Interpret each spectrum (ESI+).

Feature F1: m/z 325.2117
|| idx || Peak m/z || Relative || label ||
|| 1 || 114.091 || 9 || C6H12NO+ ||
|| 2 || 129.091 || 6 || C7H13O2+ ||
|| 3 || 146.117 || 11 || C7H16NO2+ ||
|| 4 || 152.107 || 22 || C9H14NO+ ||
|| 5 || 162.091 || 10 || C10H12NO+ ||
|| 6 || 179.118 || 7 || C10H15N2O+ ||
|| 7 || 180.102 || 100 || C10H14NO2+ ||
|| 8 || 181.105 || 8 ||  ||
|| 9 || 194.117 || 6 || C11H16NO2+ ||
|| 10 || 325.212 || 17 || C17H29N2O4+ precursor ||
-> Ion C17H29N2O4+, likely [M+H]+ of C17H28N2O4; structure open. Confidence 0.74. Elutes at 315 s.
Possible structures for C17H28N2O4 [M+H]+ (probability): 0.11 COC(=O)CCCCCNC(=O)CCCCCN1CC=CC1=O (in silico); 0.89 other

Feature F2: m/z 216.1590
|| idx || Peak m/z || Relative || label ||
|| 1 || 100.075 || 100 || C5H10NO+ ||
|| 2 || 114.091 || 4 || C6H12NO+ ||
|| 3 || 115.075 || 23 || C6H11O2+ ||
|| 4 || 132.102 || 31 || C6H14NO2+ (C5H8O lost) ||
|| 5 || 184.133 || 6 || C10H18NO2+ (CH4O lost) ||
-> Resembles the [M+H]+ spectrum of Val-C5:0 (CCCCC(=O)NC(C(=O)O)C(C)C, m/z 202.1438); the precursor differs by +CH2. So [M+H]+ of C11H21NO3. Reads as one more CH2 (methylated form or homolog). Elutes at 316 s.

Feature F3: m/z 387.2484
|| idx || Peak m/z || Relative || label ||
|| 1 || 114.091 || 51 || C6H12NO+ ||
|| 2 || 129.054 || 9 || C6H9O3+ ||
|| 3 || 146.117 || 13 || C7H16NO2+ ||
|| 4 || 241.191 || 4 || C13H25N2O2+ ||
|| 5 || 242.175 || 100 || C13H24NO3+ ||
|| 6 || 243.178 || 16 ||  ||
|| 7 || 259.201 || 8 || C13H27N2O3+ ||
|| 8 || 355.222 || 10 || C18H31N2O5+ (CH4O lost) ||
-> Ion C19H35N2O6+, likely [M+H]+ of C19H34N2O6; structure open. Confidence 0.97. Elutes at 319 s.
Possible structures for C19H34N2O6 [M+H]+ (probability): 0.16 COC(=O)CCCCCNC(=O)CCCCCNC(=O)CCCCC(=O)O (in silico); 0.84 other

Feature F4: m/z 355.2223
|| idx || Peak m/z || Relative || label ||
|| 1 || 96.080 || 51 || C6H10N+ ||
|| 2 || 114.091 || 90 || C6H12NO+ ||
|| 3 || 115.094 || 8 ||  ||
|| 4 || 129.091 || 10 || C7H13O2+ ||
|| 5 || 146.117 || 48 || C7H16NO2+ ||
|| 6 || 209.128 || 8 || C11H17N2O2+ ||
|| 7 || 210.112 || 100 || C11H16NO3+ ||
|| 8 || 211.115 || 14 ||  ||
|| 9 || 228.123 || 4 || C11H18NO4+ ||
|| 10 || 228.159 || 5 || C12H22NO3+ ||
|| 11 || 242.175 || 37 || C13H24NO3+ ||
|| 12 || 243.178 || 9 ||  ||
|| 13 || 323.196 || 5 || C17H27N2O4+ (CH4O lost) ||
|| 14 || 355.223 || 22 || C18H31N2O5+ precursor ||
-> Ion C18H31N2O5+, likely [M+H]+ of C18H30N2O5; structure open. Confidence 0.86. Elutes at 319 s.

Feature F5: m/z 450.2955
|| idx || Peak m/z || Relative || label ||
|| 1 || 114.091 || 4 || C6H12NO+ ||
|| 2 || 129.091 || 6 || C7H13O2+ ||
|| 3 || 191.117 || 13 || C11H15N2O+ ||
|| 4 || 192.101 || 100 || C11H14NO2+ ||
|| 5 || 228.159 || 10 || C12H22NO3+ ||
|| 6 || 242.174 || 27 || C13H24NO3+ ||
|| 7 || 259.201 || 7 || C13H27N2O3+ ||
|| 8 || 304.201 || 9 || C17H26N3O2+ ||
|| 9 || 305.185 || 6 || C17H25N2O3+ ||
|| 10 || 355.258 || 9 || C19H35N2O4+ (C5H5NO lost) ||
|| 11 || 450.295 || 53 || C24H40N3O5+ precursor ||
-> Ion C24H40N3O5+, likely [M+H]+ of C24H39N3O5; structure open. Class: Fatty Acyls. Confidence 0.97. Elutes at 319 s.

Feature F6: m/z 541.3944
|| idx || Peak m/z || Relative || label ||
|| 1 || 114.091 || 100 || C6H12NO+ ||
|| 2 || 228.159 || 30 || C12H22NO3+ ||
|| 3 || 242.174 || 52 || C13H24NO3+ ||
|| 4 || 259.201 || 25 || C13H27N2O3+ ||
|| 5 || 282.217 || 9 || C15H28N3O2+ ||
|| 6 || 341.242 || 27 || C18H33N2O4+ ||
|| 7 || 354.274 || 19 || C19H36N3O3+ ||
|| 8 || 355.257 || 40 || C19H35N2O4+ ||
|| 9 || 356.261 || 11 ||  ||
|| 10 || 372.285 || 35 || C19H38N3O4+ ||
|| 11 || 373.288 || 9 ||  ||
|| 12 || 467.358 || 11 || C25H47N4O4+ (C3H6O2 lost) ||
|| 13 || 468.342 || 20 || C25H46N3O5+ (C3H7NO lost) ||
|| 14 || 541.394 || 21 || C28H53N4O6+ precursor ||
-> Ion C28H53N4O6+, likely [M+H]+ of C28H52N4O6; structure open. Class: Fatty Acyls. Confidence 1.00. Elutes at 321 s.
Possible structures for C28H52N4O6 [M+H]+ (probability): 0.10 CCC(=O)NCCCCCC(=O)NCCCCCC(=O)NCCCCCC(=O)NCCCCCC(=O)OC (in silico); 0.90 other

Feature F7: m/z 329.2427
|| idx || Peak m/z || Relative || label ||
|| 1 || 114.091 || 100 || C6H12NO+ ||
|| 2 || 115.094 || 6 ||  ||
|| 3 || 129.090 || 5 || C7H13O2+ ||
|| 4 || 146.117 || 17 || C7H16NO2+ ||
|| 5 || 183.149 || 5 || C10H19N2O+ ||
|| 6 || 228.159 || 6 || C12H22NO3+ ||
|| 7 || 241.190 || 6 || C13H25N2O2+ (C4H8O2 lost) ||
|| 8 || 242.174 || 28 || C13H24NO3+ (C4H9NO lost) ||
|| 9 || 243.178 || 4 ||  ||
|| 10 || 259.201 || 27 || C13H27N2O3+ (C4H6O lost) ||
|| 11 || 329.242 || 15 || C17H33N2O4+ precursor ||
-> Ion C17H33N2O4+, likely [M+H]+ of C17H32N2O4; structure open. Class: Fatty Acyls. Confidence 0.98. Elutes at 322 s.
Possible structures for C17H32N2O4 [M+H]+ (probability): 0.30 methyl 6-[6-(butanoylamino)hexanoylamino]hexanoate, CCCC(=O)NCCCCCC(=O)NCCCCCC(=O)OC; 0.70 other

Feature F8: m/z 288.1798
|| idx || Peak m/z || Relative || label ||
|| 1 || 96.080 || 23 || C6H10N+ ||
|| 2 || 114.091 || 100 || C6H12NO+ ||
|| 3 || 115.094 || 6 ||  ||
|| 4 || 129.054 || 9 || C6H9O3+ ||
|| 5 || 129.091 || 25 || C7H13O2+ ||
|| 6 || 146.117 || 18 || C7H16NO2+ ||
|| 7 || 161.080 || 6 || C7H13O4+ ||
|| 8 || 206.117 || 26 || C12H16NO2+ (C2H10O3 lost) ||
|| 9 || 224.128 || 73 || C12H18NO3+ (C2H8O2 lost) ||
|| 10 || 225.131 || 8 ||  ||
|| 11 || 228.159 || 13 || C12H22NO3+ (C2H4O2 lost) ||
|| 12 || 256.154 || 48 || C13H22NO4+ (CH4O lost) ||
|| 13 || 257.157 || 6 ||  ||
|| 14 || 288.180 || 8 || C14H26NO5+ precursor ||
-> Ion C14H26NO5+, likely [M+H]+ of C14H25NO5; structure open. Class: Fatty Acyls. Confidence 0.99. Elutes at 323 s.
Possible structures for C14H25NO5 [M+H]+ (probability): 0.10 COC(=O)CCCCCNC(=O)CCCCCC(=O)O (in silico); 0.05 COC(=O)CCCCCNC(=O)CCCCC(=O)OC (in silico); 0.85 other

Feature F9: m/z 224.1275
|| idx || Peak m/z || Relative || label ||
|| 1 || 96.080 || 18 || C6H10N+ ||
|| 2 || 110.060 || 5 || C6H8NO+ ||
|| 3 || 114.091 || 5 || C6H12NO+ ||
|| 4 || 178.122 || 53 || C11H16NO+ (CH2O2 lost) ||
|| 5 || 180.138 || 8 || C11H18NO+ (CO2 lost) ||
|| 6 || 206.117 || 100 || C12H16NO2+ (H2O lost) ||
|| 7 || 224.127 || 68 || C12H18NO3+ precursor ||
-> Ion formula C12H18NO3+; adduct and structure open. Possibly formed in the source. Confidence 1.00. Elutes at 323 s.

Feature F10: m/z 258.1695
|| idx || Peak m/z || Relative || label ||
|| 1 || 114.091 || 43 || C6H12NO+ ||
|| 2 || 146.117 || 25 || C7H16NO2+ ||
|| 3 || 152.107 || 21 || C9H14NO+ ||
|| 4 || 176.106 || 10 || C11H14NO+ (C2H10O3 lost) ||
|| 5 || 194.117 || 100 || C11H16NO2+ (C2H8O2 lost) ||
|| 6 || 226.144 || 26 || C12H20NO3+ (CH4O lost) ||
|| 7 || 258.169 || 37 || C13H24NO4+ precursor ||
-> Ion formula C13H24NO4+; adduct and structure open. Class: Fatty Acyls. Confidence 0.96. Elutes at 330 s.

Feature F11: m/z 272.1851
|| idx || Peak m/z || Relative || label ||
|| 1 || 67.054 || 27 || C5H7+ ||
|| 2 || 95.049 || 17 || C6H7O+ ||
|| 3 || 96.080 || 4 || C6H10N+ ||
|| 4 || 113.059 || 8 || C6H9O2+ ||
|| 5 || 114.091 || 62 || C6H12NO+ ||
|| 6 || 127.075 || 65 || C7H11O2+ ||
|| 7 || 129.091 || 9 || C7H13O2+ ||
|| 8 || 146.117 || 75 || C7H16NO2+ ||
|| 9 || 208.133 || 31 || C12H18NO2+ (C2H8O2 lost) ||
|| 10 || 212.164 || 8 || C12H22NO2+ (C2H4O2 lost) ||
|| 11 || 240.159 || 40 || C13H22NO3+ (CH4O lost) ||
|| 12 || 241.163 || 4 ||  ||
|| 13 || 254.174 || 4 || C14H24NO3+ (H2O lost) ||
|| 14 || 272.185 || 100 || C14H26NO4+ precursor ||
-> Ion C14H26NO4+, likely [M+H]+ of C14H25NO4; structure open. Class: Fatty Acyls. Confidence 0.87. Elutes at 332 s.

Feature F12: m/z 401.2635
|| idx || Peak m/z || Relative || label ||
|| 1 || 114.091 || 40 || C6H12NO+ ||
|| 2 || 146.117 || 6 || C7H16NO2+ ||
|| 3 || 241.191 || 5 || C13H25N2O2+ ||
|| 4 || 242.175 || 100 || C13H24NO3+ ||
|| 5 || 243.178 || 20 ||  ||
|| 6 || 259.201 || 10 || C13H27N2O3+ ||
|| 7 || 369.238 || 5 || C19H33N2O5+ (CH4O lost) ||
-> Ion C20H37N2O6+, likely [M+H]+ of C20H36N2O6; structure open. Class: Fatty Acyls. Confidence 0.99. Elutes at 334 s.
Possible structures for C20H36N2O6 [M+H]+ (probability): 0.14 COC(=O)CCCCCNC(=O)CCCCCNC(=O)CCCCC(=O)OC (in silico); 0.86 other

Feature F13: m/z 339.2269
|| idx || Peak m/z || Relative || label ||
|| 1 || 114.091 || 12 || C6H12NO+ ||
|| 2 || 129.091 || 6 || C7H13O2+ ||
|| 3 || 146.117 || 17 || C7H16NO2+ ||
|| 4 || 152.107 || 31 || C9H14NO+ ||
|| 5 || 176.107 || 14 || C11H14NO+ ||
|| 6 || 193.133 || 7 || C11H17N2O+ ||
|| 7 || 194.117 || 100 || C11H16NO2+ ||
|| 8 || 195.120 || 11 ||  ||
|| 9 || 339.227 || 17 || C18H31N2O4+ precursor ||
-> Ion formula C18H31N2O4+; adduct and structure open. Confidence 0.99. Elutes at 335 s.

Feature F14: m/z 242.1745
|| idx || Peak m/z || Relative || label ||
|| 1 || 69.070 || 1 || C5H9+ ||
|| 2 || 114.091 || 25 || C6H12NO+ ||
|| 3 || 115.094 || 1 ||  ||
|| 4 || 129.091 || 6 || C7H13O2+ ||
|| 5 || 146.117 || 8 || C7H16NO2+ (C6H8O lost) ||
|| 6 || 242.174 || 100 || C13H24NO3+ precursor ||
-> Ion formula C13H24NO3+; adduct and structure open. Confidence 0.99. Elutes at 339 s.

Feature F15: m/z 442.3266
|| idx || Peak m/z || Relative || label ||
|| 1 || 114.091 || 100 || C6H12NO+ ||
|| 2 || 115.075 || 11 || C6H11O2+ ||
|| 3 || 115.094 || 7 ||  ||
|| 4 || 146.117 || 4 || C7H16NO2+ ||
|| 5 || 209.164 || 4 || C12H21N2O+ ||
|| 6 || 227.175 || 7 || C12H23N2O2+ ||
|| 7 || 228.159 || 28 || C12H22NO3+ ||
|| 8 || 242.174 || 5 || C13H24NO3+ ||
|| 9 || 245.185 || 15 || C12H25N2O3+ ||
|| 10 || 340.258 || 8 || C18H34N3O3+ ||
|| 11 || 341.242 || 21 || C18H33N2O4+ ||
|| 12 || 358.269 || 14 || C18H36N3O4+ (C5H8O lost) ||
|| 13 || 442.327 || 8 || C23H44N3O5+ precursor ||
-> Ion C23H44N3O5+, likely [M+H]+ of C23H43N3O5; structure open. Confidence 0.83. Elutes at 342 s.

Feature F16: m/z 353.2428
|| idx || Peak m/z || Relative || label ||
|| 1 || 95.049 || 12 || C6H7O+ ||
|| 2 || 96.080 || 12 || C6H10N+ ||
|| 3 || 114.091 || 23 || C6H12NO+ ||
|| 4 || 129.091 || 7 || C7H13O2+ ||
|| 5 || 146.117 || 13 || C7H16NO2+ ||
|| 6 || 207.149 || 8 || C12H19N2O+ ||
|| 7 || 208.133 || 100 || C12H18NO2+ ||
|| 8 || 209.136 || 15 ||  ||
|| 9 || 242.174 || 9 || C13H24NO3+ ||
|| 10 || 321.216 || 8 || C18H29N2O3+ (CH4O lost) ||
|| 11 || 353.242 || 52 || C19H33N2O4+ precursor ||
-> Ion formula C19H33N2O4+; adduct and structure open. Class: Fatty Acyls. Confidence 0.99. Elutes at 343 s.

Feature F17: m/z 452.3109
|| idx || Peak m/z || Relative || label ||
|| 1 || 114.091 || 16 || C6H12NO+ ||
|| 2 || 129.091 || 7 || C7H13O2+ ||
|| 3 || 146.117 || 6 || C7H16NO2+ ||
|| 4 || 152.107 || 23 || C9H14NO+ ||
|| 5 || 176.107 || 10 || C11H14NO+ ||
|| 6 || 193.133 || 7 || C11H17N2O+ ||
|| 7 || 194.117 || 100 || C11H16NO2+ ||
|| 8 || 195.120 || 14 ||  ||
|| 9 || 228.159 || 9 || C12H22NO3+ ||
|| 10 || 241.191 || 11 || C13H25N2O2+ ||
|| 11 || 242.175 || 31 || C13H24NO3+ ||
|| 12 || 259.201 || 25 || C13H27N2O3+ ||
|| 13 || 306.217 || 7 || C17H28N3O2+ ||
|| 14 || 452.311 || 18 || C24H42N3O5+ precursor ||
-> Ion C24H42N3O5+, likely [M+H]+ of C24H41N3O5; structure open. Confidence 0.90. Elutes at 343 s.

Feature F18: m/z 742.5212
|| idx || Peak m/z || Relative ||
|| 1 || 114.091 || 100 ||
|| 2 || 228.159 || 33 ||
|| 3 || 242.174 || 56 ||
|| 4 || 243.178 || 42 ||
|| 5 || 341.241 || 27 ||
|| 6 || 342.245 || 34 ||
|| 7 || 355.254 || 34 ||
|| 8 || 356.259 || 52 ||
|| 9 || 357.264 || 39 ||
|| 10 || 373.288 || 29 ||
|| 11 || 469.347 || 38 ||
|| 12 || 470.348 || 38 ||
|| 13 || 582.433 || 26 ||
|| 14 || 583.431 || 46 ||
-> Not annotated. Elutes at 359 s.

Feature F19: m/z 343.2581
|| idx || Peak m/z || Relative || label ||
|| 1 || 114.091 || 100 || C6H12NO+ ||
|| 2 || 115.094 || 8 ||  ||
|| 3 || 129.091 || 5 || C7H13O2+ ||
|| 4 || 146.117 || 16 || C7H16NO2+ ||
|| 5 || 197.164 || 5 || C11H21N2O+ ||
|| 6 || 228.159 || 6 || C12H22NO3+ ||
|| 7 || 241.191 || 6 || C13H25N2O2+ ||
|| 8 || 242.174 || 30 || C13H24NO3+ ||
|| 9 || 243.178 || 5 ||  ||
|| 10 || 259.201 || 35 || C13H27N2O3+ (C5H8O lost) ||
|| 11 || 260.204 || 6 ||  ||
|| 12 || 343.258 || 14 || C18H35N2O4+ precursor ||
-> Ion C18H35N2O4+, likely [M+H]+ of C18H34N2O4; structure open. Class: Fatty Acyls. Confidence 0.99. Elutes at 360 s.

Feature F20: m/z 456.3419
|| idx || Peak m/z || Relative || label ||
|| 1 || 114.091 || 100 || C6H12NO+ ||
|| 2 || 115.094 || 9 ||  ||
|| 3 || 228.159 || 16 || C12H22NO3+ ||
|| 4 || 241.190 || 11 || C13H25N2O2+ ||
|| 5 || 242.174 || 38 || C13H24NO3+ ||
|| 6 || 243.178 || 7 ||  ||
|| 7 || 259.201 || 34 || C13H27N2O3+ ||
|| 8 || 341.242 || 15 || C18H33N2O4+ ||
|| 9 || 354.274 || 16 || C19H36N3O3+ ||
|| 10 || 355.257 || 35 || C19H35N2O4+ ||
|| 11 || 356.261 || 11 ||  ||
|| 12 || 372.285 || 30 || C19H38N3O4+ (C5H8O lost) ||
|| 13 || 373.288 || 9 ||  ||
|| 14 || 456.342 || 17 || C24H46N3O5+ precursor ||
-> Ion C24H46N3O5+, likely [M+H]+ of C24H45N3O5; structure open. Class: Fatty Acyls. Confidence 0.97. Elutes at 365 s.

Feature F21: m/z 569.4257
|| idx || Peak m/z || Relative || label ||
|| 1 || 114.091 || 100 || C6H12NO+ ||
|| 2 || 228.159 || 31 || C12H22NO3+ ||
|| 3 || 242.174 || 49 || C13H24NO3+ ||
|| 4 || 259.201 || 23 || C13H27N2O3+ ||
|| 5 || 341.242 || 29 || C18H33N2O4+ ||
|| 6 || 354.274 || 19 || C19H36N3O3+ ||
|| 7 || 355.256 || 42 || C19H35N2O4+ ||
|| 8 || 356.261 || 19 ||  ||
|| 9 || 372.285 || 37 || C19H38N3O4+ ||
|| 10 || 373.288 || 17 ||  ||
|| 11 || 468.343 || 26 ||  ||
|| 12 || 469.345 || 17 ||  ||
|| 13 || 485.368 || 20 || C25H49N4O5+ (C5H8O lost) ||
|| 14 || 569.425 || 15 || C30H57N4O6+ precursor ||
-> Ion C30H57N4O6+, likely [M+H]+ of C30H56N4O6; structure open. Class: Fatty Acyls. Confidence 0.96. Elutes at 371 s.
Possible structures for C30H56N4O6 [M+H]+ (probability): 0.14 CCCCC(=O)NCCCCCC(=O)NCCCCCC(=O)NCCCCCC(=O)NCCCCCC(=O)OC (in silico); 0.86 other

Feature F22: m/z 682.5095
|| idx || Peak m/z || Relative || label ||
|| 1 || 114.091 || 100 || C6H12NO+ ||
|| 2 || 228.159 || 45 || C12H22NO3+ ||
|| 3 || 242.174 || 58 || C13H24NO3+ ||
|| 4 || 259.201 || 17 || C13H27N2O3+ ||
|| 5 || 322.247 || 15 || C18H32N3O2+ ||
|| 6 || 341.242 || 51 || C18H33N2O4+ ||
|| 7 || 354.274 || 15 || C19H36N3O3+ ||
|| 8 || 355.257 || 54 || C19H35N2O4+ ||
|| 9 || 372.284 || 35 || C19H38N3O4+ ||
|| 10 || 454.326 || 17 || C24H44N3O5+ ||
|| 11 || 467.357 || 17 || C25H47N4O4+ ||
|| 12 || 468.341 || 33 || C25H46N3O5+ ||
|| 13 || 485.368 || 29 || C25H49N4O5+ ||
|| 14 || 581.427 || 18 ||  ||
-> Ion C36H68N5O7+, likely [M+H]+ of C36H67N5O7; structure open. Class: Fatty Acyls. Confidence 0.92. Elutes at 375 s.

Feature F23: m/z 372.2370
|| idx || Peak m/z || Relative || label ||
|| 1 || 72.080 || 9 || C4H10N+ ||
|| 2 || 111.044 || 14 || C6H7O2+ ||
|| 3 || 114.091 || 100 || C6H12NO+ ||
|| 4 || 115.094 || 4 ||  ||
|| 5 || 129.091 || 5 || C7H13O2+ ||
|| 6 || 146.117 || 48 || C7H16NO2+ ||
|| 7 || 149.096 || 31 || C10H13O+ ||
|| 8 || 177.091 || 7 || C11H13O2+ ||
|| 9 || 181.122 || 12 || C11H17O2+ ||
|| 10 || 195.101 || 26 || C11H15O3+ ||
|| 11 || 262.180 || 8 || C16H24NO2+ ||
|| 12 || 294.206 || 29 || C17H28NO3+ (C2H6O3 lost) ||
|| 13 || 296.221 || 8 || C17H30NO3+ (C2H4O3 lost) ||
|| 14 || 372.242 || 6 ||  ||
-> Ion C19H34NO6+, likely [M+H]+ of C19H33NO6; structure open. Class: Fatty Acyls. Confidence 0.91. Elutes at 393 s.

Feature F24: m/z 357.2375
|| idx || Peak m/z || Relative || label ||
|| 1 || 114.091 || 100 || C6H12NO+ ||
|| 2 || 115.094 || 8 ||  ||
|| 3 || 146.117 || 21 || C7H16NO2+ ||
|| 4 || 212.127 || 7 || C11H18NO3+ ||
|| 5 || 224.127 || 5 || C12H18NO3+ ||
|| 6 || 278.135 || 10 ||  ||
|| 7 || 357.236 || 5 || C18H33N2O5+ precursor ||
-> Ion C18H33N2O5+, likely [M+H]+ of C18H32N2O5; structure open. Class: Fatty Acyls. Confidence 0.95. Elutes at 397 s.
Possible structures for C18H32N2O5 [M+H]+ (probability): 0.10 COC(=O)CCCCCNC(=O)CCCCCNC(=O)CCC(C)=O (in silico); 0.90 other

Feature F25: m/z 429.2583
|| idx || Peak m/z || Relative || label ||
|| 1 || 95.049 || 6 || C6H7O+ ||
|| 2 || 114.091 || 100 || C6H12NO+ ||
|| 3 || 115.094 || 8 ||  ||
|| 4 || 129.091 || 12 || C7H13O2+ ||
|| 5 || 146.117 || 34 || C7H16NO2+ ||
|| 6 || 206.117 || 18 || C12H16NO2+ ||
|| 7 || 224.128 || 14 || C12H18NO3+ ||
|| 8 || 234.112 || 39 || C13H16NO3+ ||
|| 9 || 235.115 || 7 ||  ||
|| 10 || 252.122 || 26 || C13H18NO4+ ||
|| 11 || 266.138 || 12 || C14H20NO4+ ||
|| 12 || 278.135 || 13 ||  ||
|| 13 || 379.222 || 11 || C20H31N2O5+ (CH6O2 lost) ||
|| 14 || 391.219 || 30 ||  ||
-> Ion C21H37N2O7+, likely [M+H]+ of C21H36N2O7; structure open. Confidence 0.97. Elutes at 400 s.

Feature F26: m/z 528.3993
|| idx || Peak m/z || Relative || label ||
|| 1 || 114.091 || 5 || C6H12NO+ ||
|| 2 || 209.165 || 4 || C12H21N2O+ ||
|| 3 || 227.175 || 10 || C12H23N2O2+ ||
|| 4 || 302.232 || 6 || C16H32NO4+ ||
|| 5 || 322.248 || 6 || C18H32N3O2+ ||
|| 6 || 340.259 || 6 || C18H34N3O3+ ||
|| 7 || 383.287 || 2 ||  ||
|| 8 || 398.289 || 10 || C22H40NO5+ ||
|| 9 || 415.315 || 25 || C22H43N2O5+ ||
|| 10 || 416.324 || 2 ||  ||
|| 11 || 496.372 || 4 || C27H50N3O5+ (CH4O lost) ||
|| 12 || 510.388 || 3 || C28H52N3O5+ (H2O lost) ||
|| 13 || 511.372 || 11 || C28H51N2O6+ (NH3 lost) ||
|| 14 || 528.398 || 100 || C28H54N3O6+ precursor ||
-> Ion formula C28H54N3O6+; adduct and structure open. Confidence 0.99. Elutes at 401 s.

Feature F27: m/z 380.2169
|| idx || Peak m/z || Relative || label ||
|| 1 || 96.080 || 94 || C6H10N+ ||
|| 2 || 114.091 || 74 || C6H12NO+ ||
|| 3 || 115.075 || 5 || C6H11O2+ ||
|| 4 || 129.091 || 15 || C7H13O2+ ||
|| 5 || 146.117 || 71 || C7H16NO2+ ||
|| 6 || 191.117 || 31 || C11H15N2O+ ||
|| 7 || 210.148 || 5 || C12H20NO2+ ||
|| 8 || 228.159 || 7 || C12H22NO3+ ||
|| 9 || 234.123 || 53 || C12H16N3O2+ ||
|| 10 || 235.107 || 92 || C12H15N2O3+ ||
|| 11 || 242.174 || 15 || C13H24NO3+ ||
|| 12 || 259.201 || 5 || C13H27N2O3+ ||
|| 13 || 348.190 || 16 || C18H26N3O4+ (CH4O lost) ||
|| 14 || 380.216 || 100 || C19H30N3O5+ precursor ||
-> Ion C19H30N3O5+, likely [M+H]+ of C19H29N3O5; structure open. Confidence 0.99. Elutes at 419 s.

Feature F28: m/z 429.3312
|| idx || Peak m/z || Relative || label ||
|| 1 || 114.091 || 67 || C6H12NO+ ||
|| 2 || 115.075 || 4 || C6H11O2+ ||
|| 3 || 115.094 || 5 ||  ||
|| 4 || 129.054 || 4 || C6H9O3+ ||
|| 5 || 197.164 || 4 || C11H21N2O+ ||
|| 6 || 227.175 || 17 || C12H23N2O2+ ||
|| 7 || 228.158 || 7 || C12H22NO3+ ||
|| 8 || 284.221 || 4 || C16H30NO3+ ||
|| 9 || 316.247 || 30 || C17H34NO4+ ||
|| 10 || 317.251 || 4 ||  ||
|| 11 || 397.307 || 4 ||  ||
|| 12 || 412.304 || 37 || C23H42NO5+ (NH3 lost) ||
|| 13 || 413.307 || 8 ||  ||
|| 14 || 429.330 || 100 || C23H45N2O5+ precursor ||
-> Ion formula probably C23H45N2O5+. Confidence 0.89. Elutes at 421 s.

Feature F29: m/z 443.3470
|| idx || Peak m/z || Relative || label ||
|| 1 || 111.116 || 11 || C8H15+ ||
|| 2 || 114.091 || 24 || C6H12NO+ ||
|| 3 || 209.164 || 12 || C12H21N2O+ ||
|| 4 || 227.175 || 63 || C12H23N2O2+ ||
|| 5 || 228.159 || 16 || C12H22NO3+ ||
|| 6 || 228.178 || 9 ||  ||
|| 7 || 242.211 || 10 || C14H28NO2+ ||
|| 8 || 245.185 || 45 || C12H25N2O3+ ||
|| 9 || 246.189 || 7 ||  ||
|| 10 || 338.268 || 16 || C20H36NO3+ ||
|| 11 || 355.295 || 82 || C20H39N2O3+ (C4H8O2 lost) ||
|| 12 || 356.298 || 24 ||  ||
|| 13 || 426.320 || 11 || C24H44NO5+ (NH3 lost) ||
|| 14 || 443.347 || 100 || C24H47N2O5+ precursor ||
-> Ion formula C24H47N2O5+; adduct and structure open. Class: Fatty Acyls. Confidence 0.99. Elutes at 431 s.

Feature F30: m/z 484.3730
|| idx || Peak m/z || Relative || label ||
|| 1 || 114.091 || 100 || C6H12NO+ ||
|| 2 || 175.014 || 21 ||  ||
|| 3 || 180.812 || 23 ||  ||
|| 4 || 216.089 || 20 || C12H12N2O2+• ||
|| 5 || 227.175 || 56 || C12H23N2O2+ ||
|| 6 || 244.201 || 42 || C12H26N3O2+ ||
|| 7 || 259.201 || 21 || C13H27N2O3+ ||
|| 8 || 338.245 || 53 || C20H34O4+• ||
|| 9 || 340.258 || 97 || C18H34N3O3+ ||
|| 10 || 372.288 || 47 || C24H38NO2+ ||
|| 11 || 431.430 || 22 ||  ||
|| 12 || 439.412 || 24 ||  ||
|| 13 || 458.017 || 22 ||  ||
|| 14 || 472.006 || 23 ||  ||
-> Ion formula C26H50N3O5+; adduct and structure open. Another ion of the same compound would help confirm this. Confidence 0.95. Elutes at 434 s.

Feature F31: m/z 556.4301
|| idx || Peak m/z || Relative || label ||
|| 1 || 114.091 || 7 || C6H12NO+ ||
|| 2 || 209.164 || 7 || C12H21N2O+ ||
|| 3 || 227.175 || 14 || C12H23N2O2+ ||
|| 4 || 245.185 || 7 || C12H25N2O3+ ||
|| 5 || 322.248 || 15 || C18H32N3O2+ ||
|| 6 || 340.259 || 20 || C18H34N3O3+ ||
|| 7 || 355.295 || 14 || C20H39N2O3+ ||
|| 8 || 358.269 || 22 || C18H36N3O4+ ||
|| 9 || 359.272 || 5 ||  ||
|| 10 || 443.347 || 11 || C24H47N2O5+ ||
|| 11 || 468.378 || 50 || C26H50N3O4+ (C4H8O2 lost) ||
|| 12 || 469.381 || 16 ||  ||
|| 13 || 539.405 || 5 || C30H55N2O6+ (NH3 lost) ||
|| 14 || 556.430 || 100 || C30H58N3O6+ precursor ||
-> Ion formula C30H58N3O6+; adduct and structure open. Confidence 0.99. Elutes at 440 s.

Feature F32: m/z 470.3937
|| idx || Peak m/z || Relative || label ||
|| 1 || 114.091 || 9 || C6H12NO+ ||
|| 2 || 209.164 || 2 || C12H21N2O+ ||
|| 3 || 227.174 || 6 || C12H23N2O2+ ||
|| 4 || 228.159 || 3 || C12H22NO3+ ||
|| 5 || 244.226 || 3 || C14H30NO2+ ||
|| 6 || 245.185 || 3 || C12H25N2O3+ ||
|| 7 || 322.248 || 4 || C20H34O3+• ||
|| 8 || 340.256 || 3 ||  ||
|| 9 || 340.287 || 10 || C23H36N2+• ||
|| 10 || 357.310 || 26 || C20H41N2O3+ ||
|| 11 || 358.269 || 5 || C18H36N3O4+ ||
|| 12 || 452.385 || 4 ||  ||
|| 13 || 453.368 || 12 || C26H49N2O4+ (NH3 lost) ||
|| 14 || 470.394 || 100 || C26H52N3O4+ precursor ||
-> Ion C26H52N3O4+, likely [M+H]+ of C26H51N3O4; structure open. Confidence 0.96. Elutes at 441 s.

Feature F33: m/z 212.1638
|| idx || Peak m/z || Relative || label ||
|| 1 || 81.069 || 4 || C6H9+ ||
|| 2 || 83.085 || 6 || C6H11+ ||
|| 3 || 93.069 || 4 || C7H9+ ||
|| 4 || 107.085 || 3 || C8H11+ ||
|| 5 || 111.080 || 4 || C7H11O+ ||
|| 6 || 114.091 || 4 || C6H12NO+ (C6H10O lost) ||
|| 7 || 149.132 || 33 || C11H17+ (CH5NO2 lost) ||
|| 8 || 159.116 || 5 || C12H15+ (2 H2O + NH3 lost) ||
|| 9 || 166.158 || 40 || C11H20N+ (CH2O2 lost) ||
|| 10 || 167.142 || 17 || C11H19O+ (CH3NO lost) ||
|| 11 || 177.127 || 4 || C12H17O+ (H2O + NH3 lost) ||
|| 12 || 184.169 || 18 || C11H22NO+ (CO lost) ||
|| 13 || 194.153 || 9 || C12H20NO+ (H2O lost) ||
|| 14 || 212.164 || 100 || C12H22NO2+ precursor ||
-> Ion formula C12H22NO2+; adduct and structure open. Confidence 1.00. Elutes at 442 s.

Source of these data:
Source given for the study: environmental samples
Mass spectrometer: Q Exactive
Setting: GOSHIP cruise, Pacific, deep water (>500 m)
Material: deep seawater dissolved organic matter
Title: Refractory Dissolved Organic Matter Project - Lab
Repository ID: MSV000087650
